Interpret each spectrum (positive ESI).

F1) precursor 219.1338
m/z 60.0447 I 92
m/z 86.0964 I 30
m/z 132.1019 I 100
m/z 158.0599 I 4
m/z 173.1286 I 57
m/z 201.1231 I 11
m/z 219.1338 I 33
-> Putatively Serylleucine (C9H18N2O4, [M+H]+): CC(C)CC(NC(=O)C(N)CO)C(=O)O Regioisomers cannot be ruled out by MS2. RT 7.5 min.
Peak assignments: 219.1338 = precursor; 201.1231 = C9H17N2O3+ (loss of H2O); 173.1286 = C8H17N2O2+ (loss of CH2O2); 132.1019 = C6H14NO2+ (loss of C3H5NO2); 86.0964 = C5H12N+; 60.0447 = C2H6NO+

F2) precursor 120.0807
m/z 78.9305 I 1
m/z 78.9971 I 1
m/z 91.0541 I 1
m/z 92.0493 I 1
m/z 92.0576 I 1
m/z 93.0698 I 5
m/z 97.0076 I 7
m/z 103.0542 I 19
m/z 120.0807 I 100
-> The ion is C8H10N+. Confidence 0.98. RT 7.6 min.
Peak assignments: 120.0807 = precursor; 103.0542 = C8H7+ (loss of NH3); 93.0698 = C7H9+ (loss of HCN); 91.0541 = C7H7+ (loss of CH3N)

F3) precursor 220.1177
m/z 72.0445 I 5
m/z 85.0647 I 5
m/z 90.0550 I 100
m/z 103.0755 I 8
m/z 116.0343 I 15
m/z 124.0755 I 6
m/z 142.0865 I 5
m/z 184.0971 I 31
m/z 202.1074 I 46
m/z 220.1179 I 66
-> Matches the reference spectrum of pantothenic acid. Formula C9H17NO5, ion [M+H]+, structure CC(C)(CO)C(O)C(=O)NCCC(=O)O. RT 7.7 min.
Peak assignments: 220.1179 = precursor; 202.1074 = C9H16NO4+ (loss of H2O); 184.0971 = C9H14NO3+ (loss of 2 H2O); 142.0865 = C7H12NO2+ (loss of C2H6O3); 124.0755 = C7H10NO+ (loss of C2H8O4); 116.0343 = C4H6NO3+; 103.0755 = C5H11O2+; 90.0550 = C3H8NO2+; 85.0647 = C5H9O+; 72.0445 = C3H6NO+

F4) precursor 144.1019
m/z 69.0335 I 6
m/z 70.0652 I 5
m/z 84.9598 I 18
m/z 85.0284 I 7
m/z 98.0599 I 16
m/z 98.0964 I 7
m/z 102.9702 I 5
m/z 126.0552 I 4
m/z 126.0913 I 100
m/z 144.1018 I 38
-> The ion is C7H14NO2+. Confidence 1.00. RT 7.7 min.
Peak assignments: 144.1018 = precursor; 126.0913 = C7H12NO+ (loss of H2O); 98.0964 = C6H12N+ (loss of CH2O2); 98.0599 = C5H8NO+ (loss of C2H6O); 85.0284 = C4H5O2+ (loss of C3H9N); 70.0652 = C4H8N+ (loss of C3H6O2); 69.0335 = C4H5O+ (loss of C3H9NO)

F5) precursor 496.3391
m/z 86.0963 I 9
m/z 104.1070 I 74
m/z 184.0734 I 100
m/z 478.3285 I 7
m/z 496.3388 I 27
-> Fragments are those of a lysophosphatidylcholine. Mass fits LPC 16:0, C24H50NO7P, as [M+H]+. RT 7.8 min.
Peak assignments: 496.3388 = precursor; 478.3285 = C24H49NO6P+ (loss of H2O); 184.0734 = C5H15NO4P+; 104.1070 = C5H14NO+; 86.0963 = C5H12N+

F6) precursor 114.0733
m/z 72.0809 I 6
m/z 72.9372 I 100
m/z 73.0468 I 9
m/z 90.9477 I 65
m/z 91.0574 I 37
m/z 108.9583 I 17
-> No annotation. RT 8.0 min.

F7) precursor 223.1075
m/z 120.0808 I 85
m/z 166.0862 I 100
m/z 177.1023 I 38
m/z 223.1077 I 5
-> Glycyl-phenylalanine, NCC(=O)NC(Cc1ccccc1)C(=O)O or a close isomer (C11H14N2O3, [M+H]+). Likely class: Carboxylic acids and derivatives. Confidence 0.93. RT 8.1 min.
Peak assignments: 223.1077 = precursor; 177.1023 = C10H13N2O+ (loss of CH2O2); 166.0862 = C9H12NO2+ (loss of C2H3NO); 120.0808 = C8H10N+
Ranked candidates for C11H14N2O3 [M+H]+: Glycyl-phenylalanine, NCC(=O)NC(Cc1ccccc1)C(=O)O, p=0.93; other, p=0.07

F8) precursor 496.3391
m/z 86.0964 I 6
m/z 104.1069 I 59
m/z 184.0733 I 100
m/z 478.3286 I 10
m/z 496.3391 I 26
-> Level 3: LPC 16:0 | C24H50NO7P | [M+H]+. Branching and the place of the chain on the backbone are not determined. RT 8.1 min.
Peak assignments: 496.3391 = precursor; 478.3286 = C24H49NO6P+ (loss of H2O); 184.0733 = C5H15NO4P+; 104.1069 = C5H14NO+; 86.0964 = C5H12N+

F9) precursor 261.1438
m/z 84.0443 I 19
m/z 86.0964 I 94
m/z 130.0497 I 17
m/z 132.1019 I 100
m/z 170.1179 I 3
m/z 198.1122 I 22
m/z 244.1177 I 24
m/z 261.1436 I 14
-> [M+H]+, C11H20N2O5, CC(C)CC(NC(=O)CCC(N)C(=O)O)C(=O)O, gamma-Glutamylleucine [level 2] Isomers are not excluded. Belongs to Organic acids and derivatives / Carboxylic acids and derivatives. RT 8.2 min.
Peak assignments: 261.1436 = precursor; 244.1177 = C11H18NO5+ (loss of NH3); 198.1122 = C10H16NO3+ (loss of CH5NO2); 170.1179 = C9H16NO2+ (loss of C2H5NO3); 132.1019 = C6H14NO2+; 130.0497 = C5H8NO3+; 86.0964 = C5H12N+; 84.0443 = C4H6NO+

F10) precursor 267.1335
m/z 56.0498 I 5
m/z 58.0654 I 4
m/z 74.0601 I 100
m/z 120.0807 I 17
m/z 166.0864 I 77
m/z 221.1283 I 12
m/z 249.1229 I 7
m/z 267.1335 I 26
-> H-Thr-Phe-OH, C13H18N2O4, [M+H]+, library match (level 2). SMILES CC(O)C(N)C(=O)NC(Cc1ccccc1)C(=O)O Stereochemistry is not determined. RT 8.2 min.
Peak assignments: 267.1335 = precursor; 249.1229 = C13H17N2O3+ (loss of H2O); 221.1283 = C12H17N2O2+ (loss of CH2O2); 166.0864 = C9H12NO2+; 120.0807 = C8H10N+ phenylalanine immonium; 74.0601 = C3H8NO+; 58.0654 = C3H8N+; 56.0498 = C3H6N+

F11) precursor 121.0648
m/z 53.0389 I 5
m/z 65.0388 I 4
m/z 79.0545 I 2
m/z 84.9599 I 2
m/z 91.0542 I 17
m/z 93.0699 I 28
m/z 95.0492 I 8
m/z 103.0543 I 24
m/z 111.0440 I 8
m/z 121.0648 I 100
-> The ion is C8H9O+. Likely class: Benzene and substituted derivatives. Confidence 1.00. RT 8.3 min.
Peak assignments: 121.0648 = precursor; 103.0543 = C8H7+ (loss of H2O); 95.0492 = C6H7O+ (loss of C2H2); 93.0699 = C7H9+ (loss of CO); 91.0542 = C7H7+ (loss of CH2O); 79.0545 = C6H7+ (loss of C2H2O); 65.0388 = C5H5+ (loss of C3H4O); 53.0389 = C4H5+ (loss of C4H4O)

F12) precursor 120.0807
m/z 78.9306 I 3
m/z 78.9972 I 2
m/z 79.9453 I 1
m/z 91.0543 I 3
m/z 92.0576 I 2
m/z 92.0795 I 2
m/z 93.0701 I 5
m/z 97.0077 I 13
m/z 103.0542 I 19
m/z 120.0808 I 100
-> The ion is C8H10N+. Confidence 1.00. RT 8.7 min.
Peak assignments: 120.0808 = precursor; 103.0542 = C8H7+ (loss of NH3); 93.0701 = C7H9+ (loss of HCN); 91.0543 = C7H7+ (loss of CH3N)

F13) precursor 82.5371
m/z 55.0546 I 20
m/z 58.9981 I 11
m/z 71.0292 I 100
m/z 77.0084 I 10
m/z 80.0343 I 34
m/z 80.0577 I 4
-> No annotation. RT 8.9 min.

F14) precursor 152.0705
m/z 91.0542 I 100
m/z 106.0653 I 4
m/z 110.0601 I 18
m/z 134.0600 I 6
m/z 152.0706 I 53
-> The ion is C8H10NO2+. Confidence 1.00. RT 8.9 min.
Peak assignments: 152.0706 = precursor; 134.0600 = C8H8NO+ (loss of H2O); 110.0601 = C6H8NO+ (loss of C2H2O); 91.0542 = C7H7+ (loss of CH3NO2)

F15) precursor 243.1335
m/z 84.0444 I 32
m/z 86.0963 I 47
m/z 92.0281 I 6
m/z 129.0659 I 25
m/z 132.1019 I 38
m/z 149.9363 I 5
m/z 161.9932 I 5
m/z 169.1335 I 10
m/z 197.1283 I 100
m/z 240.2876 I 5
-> Likely formula C11H18N2O4 ([M+H]+, ion C11H19N2O4+). Likely class: Carboxylic acids and derivatives. Confidence 0.82. RT 9.3 min.
Peak assignments: 197.1283 = C10H17N2O2+ (loss of CH2O2); 169.1335 = C9H17N2O+ (loss of C2H2O3); 132.1019 = C6H14NO2+; 129.0659 = C5H9N2O2+; 86.0963 = C5H12N+; 84.0444 = C4H6NO+
Ranked candidates for C11H18N2O4 [M+H]+: 3-(5-butan-2-yl-3,6-dioxopiperazin-2-yl)propanoic acid, CCC(C)C1NC(=O)C(CCC(=O)O)NC1=O, p=0.05; PyroglutamylIsoleucine, CCC(C)C(NC(=O)C1CCC(=O)N1)C(=O)O, p=0.05; Pyroglutamylleucine, CC(C)CC(NC(=O)C1CCC(=O)N1)C(=O)O, p=0.05; other, p=0.85

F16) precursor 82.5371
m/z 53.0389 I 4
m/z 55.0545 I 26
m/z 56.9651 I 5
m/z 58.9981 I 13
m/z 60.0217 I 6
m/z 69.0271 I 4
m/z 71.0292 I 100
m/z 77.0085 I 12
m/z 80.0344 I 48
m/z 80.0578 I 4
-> Unknown. RT 10.3 min.

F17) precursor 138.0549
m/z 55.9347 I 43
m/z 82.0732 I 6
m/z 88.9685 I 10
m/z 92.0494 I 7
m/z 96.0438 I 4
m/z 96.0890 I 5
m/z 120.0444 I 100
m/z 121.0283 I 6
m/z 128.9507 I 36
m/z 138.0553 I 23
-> The ion is C7H8NO2+. Confidence 1.00. RT 10.6 min.
Peak assignments: 138.0553 = precursor; 121.0283 = C7H5O2+ (loss of NH3); 120.0444 = C7H6NO+ (loss of H2O); 92.0494 = C6H6N+ (loss of CH2O2)

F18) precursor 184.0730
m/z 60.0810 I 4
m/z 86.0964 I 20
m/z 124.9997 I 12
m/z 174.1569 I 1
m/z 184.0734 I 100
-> The ion is C5H15NO4P+. Possibly formed in the source. Confidence 1.00. RT 12.0 min.
Peak assignments: 184.0734 = precursor; 124.9997 = C2H6O4P+ (loss of C3H9N); 86.0964 = C5H12N+ (loss of H3PO4); 60.0810 = C3H10N+

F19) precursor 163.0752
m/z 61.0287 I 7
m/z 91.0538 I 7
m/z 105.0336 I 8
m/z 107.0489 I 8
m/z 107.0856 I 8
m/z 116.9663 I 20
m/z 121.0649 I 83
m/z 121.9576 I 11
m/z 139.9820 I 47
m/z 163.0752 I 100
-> The ion is C10H11O2+. Confidence 1.00. RT 12.2 min.
Peak assignments: 163.0752 = precursor; 121.0649 = C8H9O+ (loss of C2H2O); 107.0856 = C8H11+ (loss of C2O2); 107.0489 = C7H7O+ (loss of C3H4O); 105.0336 = C7H5O+ (loss of C3H6O); 91.0538 = C7H7+ (loss of C3H4O2); 61.0287 = C2H5O2+

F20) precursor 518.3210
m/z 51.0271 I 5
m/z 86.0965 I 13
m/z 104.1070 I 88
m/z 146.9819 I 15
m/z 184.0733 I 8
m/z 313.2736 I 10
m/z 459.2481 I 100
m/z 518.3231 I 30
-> Lipid LPC 16:0 (C24H50NO7P, [M+Na]+), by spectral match. Belongs to lysophosphatidylcholine. RT 12.8 min.
Peak assignments: 518.3231 = precursor; 459.2481 = C21H41NaO7P+ (loss of C3H9N); 313.2736 = C19H37O3+; 146.9819 = C2H5NaO4P+; 104.1070 = C5H14NO+; 86.0965 = C5H12N+

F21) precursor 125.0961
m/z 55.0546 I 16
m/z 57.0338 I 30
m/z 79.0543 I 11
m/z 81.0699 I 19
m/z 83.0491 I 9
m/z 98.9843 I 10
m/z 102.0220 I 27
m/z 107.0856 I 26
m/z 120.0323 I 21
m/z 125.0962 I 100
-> The ion is C8H13O+. Confidence 0.97. RT 12.9 min.
Peak assignments: 125.0962 = precursor; 107.0856 = C8H11+ (loss of H2O); 83.0491 = C5H7O+ (loss of C3H6); 81.0699 = C6H9+ (loss of C2H4O); 79.0543 = C6H7+ (loss of C2H6O); 57.0338 = C3H5O+ (loss of C5H8); 55.0546 = C4H7+ (loss of C4H6O)

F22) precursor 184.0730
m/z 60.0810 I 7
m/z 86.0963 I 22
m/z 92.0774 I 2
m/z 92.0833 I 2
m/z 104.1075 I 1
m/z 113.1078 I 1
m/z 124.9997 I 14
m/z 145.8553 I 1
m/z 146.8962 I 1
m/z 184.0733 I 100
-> The ion is C5H15NO4P+. Possibly formed in the source. Confidence 1.00. RT 12.9 min.
Peak assignments: 184.0733 = precursor; 124.9997 = C2H6O4P+ (loss of C3H9N); 104.1075 = C5H14NO+ (loss of HPO3); 86.0963 = C5H12N+ (loss of H3PO4); 60.0810 = C3H10N+

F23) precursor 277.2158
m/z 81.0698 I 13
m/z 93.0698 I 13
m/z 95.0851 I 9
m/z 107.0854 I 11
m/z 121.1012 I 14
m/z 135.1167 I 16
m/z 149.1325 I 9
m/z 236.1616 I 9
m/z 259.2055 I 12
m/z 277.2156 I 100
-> The ion is C18H29O2+. Confidence 1.00. RT 13.2 min.
Peak assignments: 277.2156 = precursor; 259.2055 = C18H27O+ (loss of H2O); 149.1325 = C11H17+; 135.1167 = C10H15+; 121.1012 = C9H13+; 107.0854 = C8H11+; 95.0851 = C7H11+; 93.0698 = C7H9+; 81.0698 = C6H9+

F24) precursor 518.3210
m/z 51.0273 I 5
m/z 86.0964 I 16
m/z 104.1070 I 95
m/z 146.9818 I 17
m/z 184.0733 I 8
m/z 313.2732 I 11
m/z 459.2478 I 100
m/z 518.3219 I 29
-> LPC 16:0, C24H50NO7P, [M+Na]+ (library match). Belongs to lysophosphatidylcholine. RT 13.3 min.
Peak assignments: 518.3219 = precursor; 459.2478 = C21H41NaO7P+ (loss of C3H9N); 313.2732 = C19H37O3+; 146.9818 = C2H5NaO4P+; 104.1070 = C5H14NO+; 86.0964 = C5H12N+

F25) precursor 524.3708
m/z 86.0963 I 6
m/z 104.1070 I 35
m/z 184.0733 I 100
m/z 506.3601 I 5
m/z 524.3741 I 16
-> lysophosphatidylcholine; LPC 18:0; C26H54NO7P; [M+H]+. RT 13.3 min.
Peak assignments: 524.3741 = precursor; 506.3601 = C26H53NO6P+ (loss of H2O); 184.0733 = C5H15NO4P+; 104.1070 = C5H14NO+; 86.0963 = C5H12N+

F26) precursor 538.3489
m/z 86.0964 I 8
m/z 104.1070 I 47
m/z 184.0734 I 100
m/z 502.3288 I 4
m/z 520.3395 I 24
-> [M+H]+ of LPC 18:1;O, C26H52NO8P. Confidence 0.91. RT 13.7 min.
Peak assignments: 520.3395 = C26H51NO7P+ (loss of H2O); 502.3288 = C26H49NO6P+ (loss of 2 H2O); 184.0734 = C5H15NO4P+; 104.1070 = C5H14NO+; 86.0964 = C5H12N+

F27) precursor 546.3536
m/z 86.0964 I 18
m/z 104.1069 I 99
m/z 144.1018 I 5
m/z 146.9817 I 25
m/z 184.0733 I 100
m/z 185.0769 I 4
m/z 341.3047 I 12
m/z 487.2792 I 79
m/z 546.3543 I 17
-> Tentative: LPC 18:0 (C26H54NO7P, [M+Na]+). The spectrum gives chain length, not branching or attachment site. RT 13.8 min.
Peak assignments: 546.3543 = precursor; 487.2792 = C23H45NaO7P+ (loss of C3H9N); 341.3047 = C21H41O3+; 146.9817 = C2H5NaO4P+; 104.1069 = C5H14NO+

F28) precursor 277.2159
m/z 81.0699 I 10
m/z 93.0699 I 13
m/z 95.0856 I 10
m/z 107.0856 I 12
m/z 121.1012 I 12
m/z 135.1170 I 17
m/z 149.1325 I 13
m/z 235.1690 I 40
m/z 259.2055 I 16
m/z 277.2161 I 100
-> The ion is C18H29O2+. Confidence 1.00. RT 13.9 min.
Peak assignments: 277.2161 = precursor; 259.2055 = C18H27O+ (loss of H2O); 235.1690 = C15H23O2+ (loss of C3H6); 149.1325 = C11H17+; 135.1170 = C10H15+; 121.1012 = C9H13+; 107.0856 = C8H11+; 95.0856 = C7H11+; 93.0699 = C7H9+; 81.0699 = C6H9+

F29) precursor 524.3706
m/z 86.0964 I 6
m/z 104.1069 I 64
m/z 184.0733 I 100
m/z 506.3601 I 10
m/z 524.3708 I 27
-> Fragments are those of a lysophosphatidylcholine. Mass fits LPC 18:0, C26H54NO7P, as [M+H]+. Branching and the place of the chain on the backbone are not determined. RT 13.9 min.
Peak assignments: 524.3708 = precursor; 506.3601 = C26H53NO6P+ (loss of H2O); 184.0733 = C5H15NO4P+; 104.1069 = C5H14NO+; 86.0964 = C5H12N+

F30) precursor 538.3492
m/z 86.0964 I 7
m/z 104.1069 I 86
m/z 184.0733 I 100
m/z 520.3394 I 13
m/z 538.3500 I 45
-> [M+H]+ of LPC 18:1;O, C26H52NO8P. Confidence 0.91. RT 14.1 min.
Peak assignments: 538.3500 = precursor; 520.3394 = C26H51NO7P+ (loss of H2O); 184.0733 = C5H15NO4P+; 104.1069 = C5H14NO+; 86.0964 = C5H12N+

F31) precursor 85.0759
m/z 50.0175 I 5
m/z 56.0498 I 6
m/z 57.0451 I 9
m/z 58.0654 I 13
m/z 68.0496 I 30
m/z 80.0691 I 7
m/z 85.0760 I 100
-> The ion is C4H9N2+. Confidence 1.00. RT 14.4 min.
Peak assignments: 85.0760 = precursor; 68.0496 = C4H6N+ (loss of NH3); 58.0654 = C3H8N+ (loss of HCN); 57.0451 = C2H5N2+ (loss of C2H4); 56.0498 = C3H6N+ (loss of CH3N)

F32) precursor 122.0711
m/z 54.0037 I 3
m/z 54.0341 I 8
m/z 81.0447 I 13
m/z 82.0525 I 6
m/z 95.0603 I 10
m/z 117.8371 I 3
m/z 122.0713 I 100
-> The ion is C6H8N3+. Confidence 1.00. RT 15.1 min.
Peak assignments: 122.0713 = precursor; 95.0603 = C5H7N2+ (loss of HCN); 81.0447 = C4H5N2+ (loss of C2H3N); 54.0341 = C3H4N+ (loss of C3H4N2)

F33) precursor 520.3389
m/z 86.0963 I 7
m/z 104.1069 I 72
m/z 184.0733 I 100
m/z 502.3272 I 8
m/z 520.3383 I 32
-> [M+H]+ of LPC 18:2, C26H50NO7P (rule-based lipid annotation). RT 15.6 min.
Peak assignments: 520.3383 = precursor; 502.3272 = C26H49NO6P+ (loss of H2O); 184.0733 = C5H15NO4P+; 104.1069 = C5H14NO+; 86.0963 = C5H12N+

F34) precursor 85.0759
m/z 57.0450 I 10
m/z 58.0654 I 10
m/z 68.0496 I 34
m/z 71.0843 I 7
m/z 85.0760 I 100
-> The ion is C4H9N2+. Confidence 1.00. RT 15.7 min.
Peak assignments: 85.0760 = precursor; 68.0496 = C4H6N+ (loss of NH3); 58.0654 = C3H8N+ (loss of HCN); 57.0450 = C2H5N2+ (loss of C2H4)
Ranked candidates for C4H8N2 [M+H]+: 4-aminobutanenitrile, N#CCCCN, p=0.22; 3,4-dihydro-2H-pyrrol-5-amine, NC1=NCCC1, p=0.04; other, p=0.74

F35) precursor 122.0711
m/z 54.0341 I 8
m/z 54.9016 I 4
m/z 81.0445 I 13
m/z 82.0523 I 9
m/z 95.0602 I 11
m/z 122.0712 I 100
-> The ion is C6H8N3+. Confidence 1.00. RT 16.3 min.
Peak assignments: 122.0712 = precursor; 95.0602 = C5H7N2+ (loss of HCN); 81.0445 = C4H5N2+ (loss of C2H3N); 54.0341 = C3H4N+ (loss of C3H4N2)

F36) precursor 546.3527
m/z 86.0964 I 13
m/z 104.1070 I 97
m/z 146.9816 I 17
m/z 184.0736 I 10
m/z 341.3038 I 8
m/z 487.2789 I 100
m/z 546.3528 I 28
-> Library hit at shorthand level: LPC 18:0 | C26H54NO7P | [M+Na]+. (lysophosphatidylcholine). RT 18.1 min.
Peak assignments: 546.3528 = precursor; 487.2789 = C23H45NaO7P+ (loss of C3H9N); 341.3038 = C21H41O3+; 146.9816 = C2H5NaO4P+; 104.1070 = C5H14NO+; 86.0964 = C5H12N+

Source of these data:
Organism: Homo sapiens
Preparation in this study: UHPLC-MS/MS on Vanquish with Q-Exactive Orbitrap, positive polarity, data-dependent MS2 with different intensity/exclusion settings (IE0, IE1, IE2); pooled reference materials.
Sample: method: LC-MS/MS positive, data-dependent MS2 setting IE0; material: serum (reference material SRM 971)
Dataset: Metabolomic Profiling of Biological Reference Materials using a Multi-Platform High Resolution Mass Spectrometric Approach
